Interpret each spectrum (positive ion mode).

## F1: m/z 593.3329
(180.1013,375) [C10H14NO2+]
(181.1046,48)
(301.1547,999) [C17H21N2O3+]
(302.1578,195)
Interpretation: Composition C33H45N4O6+; not identified further. (p = 1.00). Retention 7.1 min.

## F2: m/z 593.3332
(180.1016,362) [C10H14NO2+]
(181.1049,42)
(301.1547,999) [C17H21N2O3+]
(302.1581,189)
Interpretation: Composition C33H45N4O6+; not identified further. Class: Tetrapyrroles and derivatives. (p = 1.00). Retention 7.2 min.

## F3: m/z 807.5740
(357.2802,50)
(413.2665,453) [C26H37O4+]
(414.2696,122)
(415.1917,41)
(415.2822,999) [C26H39O4+]
(416.2851,306)
(433.2919,127)
(434.2938,41)
Interpretation: Composition C48H80NaO8+; not identified further. (p = 1.00). Retention 6.5 min.

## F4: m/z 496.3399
(104.1057,313) [C5H14NO+]
(123.0416,184)
(123.0807,116)
(137.0546,105)
(177.0876,100)
(181.0830,112)
(184.0728,999) [C5H15NO4P+]
(197.0789,103)
(209.0768,98)
(235.1288,111)
(237.1088,139)
(253.1015,101)
(255.1185,130)
(267.1227,140)
Interpretation: lysophosphatidylcholine; LPC 16:0; C24H50NO7P; [M+H]+. Branching and the place of the chain on the backbone are not determined. Retention 7.1 min.

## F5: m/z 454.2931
(95.0841,45)
(98.9842,51) [H4O4P+]
(123.0800,55)
(155.0089,43)
(165.0903,62) [C10H13O2+]
(195.0988,42)
(209.0787,77)
(282.2787,243) [C18H36NO+]
(283.2839,58)
(313.2738,999) [C19H37O3+]
(314.2762,212)
Interpretation: lysophosphatidylethanolamine; LPE 16:0; C21H44NO7P; [M+H]+. Branching and the place of the chain on the backbone are not determined. Retention 7.0 min.

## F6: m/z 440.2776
(107.0827,145)
(109.1011,204) [C8H13+]
(119.0840,157)
(123.1160,203) [C9H15+]
(135.1166,236) [C10H15+]
(149.1306,165)
(161.1321,283) [C12H17+]
(175.1482,148) [C13H19+]
(203.1797,423) [C15H23+]
(268.2611,150)
(299.2581,999) [C18H35O3+]
(300.2602,206)
(383.3295,142)
(401.3356,137)
Interpretation: lysophosphatidylethanolamine; LPE 15:0; C20H42NO7P; [M+H]+. The spectrum gives chain length, not branching or attachment site. Retention 6.6 min.

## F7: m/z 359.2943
(81.0697,235) [C6H9+]
(93.0695,316) [C7H9+]
(95.0852,453) [C7H11+]
(107.0851,496) [C8H11+]
(109.1008,505) [C8H13+]
(121.1008,656)
(133.1004,252) [C10H13+]
(135.1161,999) [C10H15+]
(147.1163,238) [C11H15+]
(149.1319,896) [C11H17+]
(161.1320,211) [C12H17+]
(163.1483,391) [C12H19+]
(195.1376,238) [C12H19O2+]
(359.2938,422) [precursor]
Interpretation: Composition C24H39O2+; not identified further. (p = 1.00). Retention 7.4 min.

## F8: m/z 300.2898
(81.0699,118) [C6H9+]
(82.0638,119)
(93.0701,120) [C7H9+]
(95.0836,177)
(97.0633,112)
(109.1005,213) [C8H13+]
(121.1021,168)
(123.0806,132)
(137.0970,125)
(252.2677,300) [C17H34N+ (CH4O2 lost)]
(253.2710,109)
(264.2671,298) [C18H34N+ (2 H2O lost)]
(282.2784,999) [C18H36NO+ (H2O lost)]
(283.2867,227)
Interpretation: Composition C18H38NO2+; not identified further. (p = 1.00). Retention 6.7 min.

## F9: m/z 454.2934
(95.0853,239) [C7H11+]
(123.0785,150)
(137.0574,122)
(147.1180,125)
(149.0954,118) [C10H13O+]
(151.0722,110)
(177.0907,118) [C11H13O2+]
(193.0837,121)
(209.0782,247)
(237.1091,165)
(253.1070,137)
(267.1176,113)
(313.2734,999) [C19H37O3+]
(314.2773,182)
Interpretation: LPE 16:0, C21H44NO7P, [M+H]+; lysophosphatidylethanolamine by its class-specific fragments. Retention 6.8 min.

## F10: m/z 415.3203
(107.0837,131)
(119.0855,180) [C9H11+]
(133.1014,172) [C10H13+]
(145.1009,275) [C11H13+]
(147.1159,178) [C11H15+]
(159.1173,246) [C12H15+]
(161.1327,143) [C12H17+]
(173.1311,148) [C13H17+]
(199.1484,226) [C15H19+]
(213.1632,227) [C16H21+]
(227.1792,215) [C17H23+]
(255.2095,163) [C19H27+]
(397.3098,999) [C27H41O2+ (H2O lost)]
(398.3139,309)
Interpretation: Composition C27H43O3+; not identified further. (p = 1.00). Retention 6.6 min.

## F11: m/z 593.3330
(180.1016,353) [C10H14NO2+]
(301.1547,999) [C17H21N2O3+]
(302.1581,190)
(303.1668,49)
Interpretation: Composition C33H45N4O6+; not identified further. Class: Tetrapyrroles and derivatives. (p = 1.00). Retention 7.2 min.

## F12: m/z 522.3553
(97.0628,109)
(104.1067,254) [C5H14NO+]
(123.0411,94)
(123.0791,102)
(124.9972,105)
(177.0896,112) [C11H13O2+]
(179.1079,85)
(184.0723,999) [C5H15NO4P+]
(193.0854,106) [C11H13O3+]
(223.0934,96)
(279.1157,85)
(279.1581,95) [C16H23O4+]
(295.1141,102)
(522.3516,231) [precursor]
Interpretation: Level 3: LPC 18:1 | C26H52NO7P | [M+H]+. Retention 7.2 min.

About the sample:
Source given for the study: Homo sapiens
Mass spectrometer: maXis
Study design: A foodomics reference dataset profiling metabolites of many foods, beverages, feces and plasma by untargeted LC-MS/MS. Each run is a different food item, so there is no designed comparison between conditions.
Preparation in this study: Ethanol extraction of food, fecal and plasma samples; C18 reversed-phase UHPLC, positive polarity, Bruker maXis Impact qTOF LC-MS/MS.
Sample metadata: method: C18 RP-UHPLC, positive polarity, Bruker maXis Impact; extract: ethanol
Title: CIAO C18-LC-MS/MS Positive Polarity
Keywords: fecal, plasma, food
